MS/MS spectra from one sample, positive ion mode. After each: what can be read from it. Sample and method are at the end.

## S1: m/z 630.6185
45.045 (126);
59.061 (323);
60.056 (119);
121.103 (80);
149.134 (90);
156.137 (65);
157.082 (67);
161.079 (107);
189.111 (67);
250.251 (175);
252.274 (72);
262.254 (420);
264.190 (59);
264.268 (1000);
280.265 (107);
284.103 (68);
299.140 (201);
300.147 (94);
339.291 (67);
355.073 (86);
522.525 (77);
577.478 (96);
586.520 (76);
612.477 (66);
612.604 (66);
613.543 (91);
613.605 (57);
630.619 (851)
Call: Level 3: Cer 42:2;O2 | C42H81NO3 | [M+H-H2O]+. Retention time: 1.0 min.
Fragment ions: 630.619: precursor | 612.604: C42H78NO+ loss of H2O | 522.525: C34H68NO2+ | 280.265: C18H34NO+ | 264.268: C18H34N+ | 262.254: C18H32N+ | 250.251: C17H32N+

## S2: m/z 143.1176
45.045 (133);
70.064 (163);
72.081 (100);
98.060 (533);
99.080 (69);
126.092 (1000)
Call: The ion is C7H15N2O+. Likely class: Pyrrolidines. Retention time: 1.7 min.
Fragment ions: 126.092: C7H12NO+ loss of NH3 | 99.080: C6H11O+ loss of CH4N2 | 98.060: C5H8NO+ loss of C2H7N | 72.081: C4H10N+ loss of C3H5NO | 70.064: C4H8N+ loss of C3H7NO

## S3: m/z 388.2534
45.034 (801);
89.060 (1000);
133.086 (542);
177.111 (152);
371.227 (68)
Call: Octaethylene glycol, OCCOCCOCCOCCOCCOCCOCCOCCO or a close isomer (C16H34O9, [M+NH4]+). Likely class: Organooxygen compounds. Retention time: 1.8 min.
Fragment ions: 371.227: C16H35O9+ loss of NH3 | 133.086: C6H13O3+ | 89.060: C4H9O2+ | 45.034: C2H5O+
Candidates for C16H34O9 [M+NH4]+, with the chance of each: Octaethylene glycol, OCCOCCOCCOCCOCCOCCOCCOCCO, p=0.44 | something else, p=0.56

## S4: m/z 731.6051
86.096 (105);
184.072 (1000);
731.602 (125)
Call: sphingomyelin; SM 36:1;O2; C41H83N2O6P; [M+H]+. Retention time: 2.3 min.
Fragment ions: 731.602: precursor | 184.072: C5H15NO4P+ | 86.096: C5H12N+

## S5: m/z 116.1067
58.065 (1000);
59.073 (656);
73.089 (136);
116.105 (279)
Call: The ion is C6H14NO+. Retention time: 2.8 min.
Fragment ions: 58.065: C3H8N+ loss of C3H6O
Candidates for C6H14NO [M]+, with the chance of each: Acetonyltrimethylammonium, CC(=O)C[N+](C)(C)C, p=0.36 | 2-methoxyethenyl(trimethyl)azanium, COC=C[N+](C)(C)C, p=0.04 | trimethyl(prop-2-enoxy)azanium, C=CCO[N+](C)(C)C, p=0.03 | something else, p=0.57

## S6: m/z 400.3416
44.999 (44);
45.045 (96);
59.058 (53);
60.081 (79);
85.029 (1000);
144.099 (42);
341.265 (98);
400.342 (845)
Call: acylcarnitine; CAR 16:0; C23H45NO4; [M+H]+. Branching and the place of the chain on the backbone are not determined. Retention time: 3.4 min.
Fragment ions: 400.342: precursor | 85.029: C4H5O2+ | 60.081: C3H10N+

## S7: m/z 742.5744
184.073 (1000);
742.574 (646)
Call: C42H81NO7P+; most likely C42H80NO7P as [M+H]+. No structure assigned. Likely class: Glycerophospholipids. Retention time: 4.0 min.
Fragment ions: 742.574: precursor | 184.073: C5H15NO4P+

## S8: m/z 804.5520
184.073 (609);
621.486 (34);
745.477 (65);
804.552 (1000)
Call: Lipid PC 38:7 (C46H78NO8P, [M+H]+); chains and positions are not fixed. Retention time: 4.0 min.
Fragment ions: 804.552: precursor | 745.477: C43H70O8P+ loss of C3H9N | 184.073: C5H15NO4P+

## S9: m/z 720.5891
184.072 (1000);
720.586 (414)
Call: Lipid PC O-32:0 (C40H82NO7P, [M+H]+); chains and positions are not fixed. Retention time: 4.5 min.
Fragment ions: 720.586: precursor | 184.072: C5H15NO4P+

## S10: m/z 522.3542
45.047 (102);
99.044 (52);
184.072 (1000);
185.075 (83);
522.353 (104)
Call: The ion is C26H53NO7P+. Likely class: Glycerophospholipids. Retention time: 5.8 min.
Fragment ions: 522.353: precursor | 184.072: C5H15NO4P+ | 99.044: C5H7O2+

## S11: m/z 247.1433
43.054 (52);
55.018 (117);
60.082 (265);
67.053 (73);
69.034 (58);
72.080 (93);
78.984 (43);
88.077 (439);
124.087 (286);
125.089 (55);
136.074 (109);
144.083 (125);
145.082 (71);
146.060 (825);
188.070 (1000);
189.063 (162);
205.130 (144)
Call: The ion is C14H19N2O2+. Likely class: Carboxylic acids and derivatives. Retention time: 9.0 min.
Fragment ions: 188.070: C11H10NO2+ loss of C3H9N | 146.060: C9H8NO+ | 72.080: C4H10N+ | 69.034: C4H5O+ | 60.082: C3H10N+ | 55.018: C3H3O+ | 43.054: C3H7+

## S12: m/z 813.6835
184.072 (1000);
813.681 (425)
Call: Lipid SM 42:2;O2 (C47H93N2O6P, [M+H]+); chains and positions are not fixed. Retention time: 9.3 min.
Fragment ions: 813.681: precursor | 184.072: C5H15NO4P+

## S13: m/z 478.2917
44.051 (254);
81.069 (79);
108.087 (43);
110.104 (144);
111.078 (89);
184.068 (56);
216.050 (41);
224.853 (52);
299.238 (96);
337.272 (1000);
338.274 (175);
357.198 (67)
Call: The ion is C23H45NO7P+. Likely class: Glycerophospholipids. Retention time: 15.9 min.
Fragment ions: 337.272: C21H37O3+ | 81.069: C6H9+

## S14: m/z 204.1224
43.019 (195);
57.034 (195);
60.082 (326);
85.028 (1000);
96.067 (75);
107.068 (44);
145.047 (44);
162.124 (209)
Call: [M]+, C9H18NO4, CC(=O)OC(CC(=O)O)C[N+](C)(C)C, Acetylcarnitine [level 2]. Belongs to Lipids and lipid-like molecules > Fatty Acyls. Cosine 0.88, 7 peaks. Retention time: 17.7 min.
Fragment ions: 85.028: C4H5O2+ acylcarnitine marker | 57.034: C3H5O+

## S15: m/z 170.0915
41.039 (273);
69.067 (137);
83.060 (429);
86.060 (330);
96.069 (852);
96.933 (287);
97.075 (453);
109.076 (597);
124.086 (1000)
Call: C7H12N3O2+; most likely C7H11N3O2 as [M+H]+. No structure assigned. Likely class: Carboxylic acids and derivatives. Retention time: 37.4 min.
Fragment ions: 124.086: C6H10N3+ loss of CH2O2 | 109.076: C6H9N2+ loss of CH3NO2 | 97.075: C5H9N2+ loss of C2H3NO2 | 86.060: C4H8NO+ loss of C3H4N2O | 83.060: C4H7N2+ loss of C3H5NO2 | 41.039: C3H5+
Candidates for C7H11N3O2 [M+H]+, with the chance of each: 1-Methyl-L-histidine, Cn1cnc(CC(N)C(=O)O)c1, p=0.38 | 3-methylhistidine, Cn1cncc1CC(N)C(=O)O, p=0.29 | something else, p=0.33

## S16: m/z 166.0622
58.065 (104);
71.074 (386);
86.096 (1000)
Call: The ion is C5H13NO3P+. Another ion of the same compound would help confirm this. Retention time: 40.8 min.
Fragment ions: 86.096: C5H12N+ loss of HPO3 | 58.065: C3H8N+

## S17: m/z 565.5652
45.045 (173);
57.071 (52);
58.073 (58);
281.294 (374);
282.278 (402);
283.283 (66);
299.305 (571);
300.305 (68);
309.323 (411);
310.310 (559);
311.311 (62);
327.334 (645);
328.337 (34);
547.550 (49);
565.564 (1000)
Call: C36H73N2O2+; most likely C36H72N2O2 as [M+H]+. No structure assigned. Retention time: 127.4 min.
Fragment ions: 565.564: precursor | 327.334: C20H43N2O+ | 310.310: C20H40NO+ | 299.305: C18H39N2O+ | 282.278: C18H36NO+ | 281.294: C18H37N2+
Candidates for C36H72N2O2 [M+H]+, with the chance of each: N-[2-(hexadecanoylamino)ethyl]octadecanamide, CCCCCCCCCCCCCCCCCC(=O)NCCNC(=O)CCCCCCCCCCCCCCC, p=0.55 | something else, p=0.45

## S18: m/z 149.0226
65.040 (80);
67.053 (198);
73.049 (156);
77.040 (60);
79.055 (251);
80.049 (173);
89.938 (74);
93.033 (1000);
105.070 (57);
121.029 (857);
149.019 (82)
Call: The ion is C8H5O3+. Retention time: 127.9 min.
Fragment ions: 121.029: C7H5O2+ loss of CO | 93.033: C6H5O+ loss of C2O2

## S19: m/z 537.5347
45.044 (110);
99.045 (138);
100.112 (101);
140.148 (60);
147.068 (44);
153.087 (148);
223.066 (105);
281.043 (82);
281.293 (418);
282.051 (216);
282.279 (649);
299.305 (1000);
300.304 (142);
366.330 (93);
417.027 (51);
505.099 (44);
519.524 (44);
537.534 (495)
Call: C34H69N2O2+; most likely C34H68N2O2 as [M+H]+. No structure assigned. Likely class: Fatty Acyls. Retention time: 127.9 min.
Fragment ions: 537.534: precursor | 519.524: C34H67N2O+ loss of H2O | 299.305: C18H39N2O+ | 282.279: C18H36NO+ | 281.293: C18H37N2+ | 100.112: C6H14N+ | 99.045: C5H7O2+
Candidates for C34H68N2O2 [M+H]+, with the chance of each: N-[2-(hexadecanoylamino)ethyl]hexadecanamide, CCCCCCCCCCCCCCCC(=O)NCCNC(=O)CCCCCCCCCCCCCCC, p=0.46 | 2-hexyl-N-[2-(2-hexyldecanoylamino)ethyl]decanamide, CCCCCCCCC(CCCCCC)C(=O)NCCNC(=O)C(CCCCCC)CCCCCCCC, p=0.03 | something else, p=0.51

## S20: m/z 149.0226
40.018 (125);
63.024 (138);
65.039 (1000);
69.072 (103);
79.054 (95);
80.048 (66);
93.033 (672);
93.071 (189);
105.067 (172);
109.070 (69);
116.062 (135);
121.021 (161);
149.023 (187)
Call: The ion is C8H5O3+. Retention time: 130.7 min.
Fragment ions: 149.023: precursor | 93.033: C6H5O+ loss of C2O2 | 65.039: C5H5+ loss of C3O3 | 63.024: C5H3+ loss of C3H2O3

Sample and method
Sample origin: Homo sapiens
Instrument: 6545 Q-TOF LC/MS
Dataset: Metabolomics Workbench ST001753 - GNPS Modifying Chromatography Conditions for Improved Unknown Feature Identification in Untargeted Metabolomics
Tags: GNPS
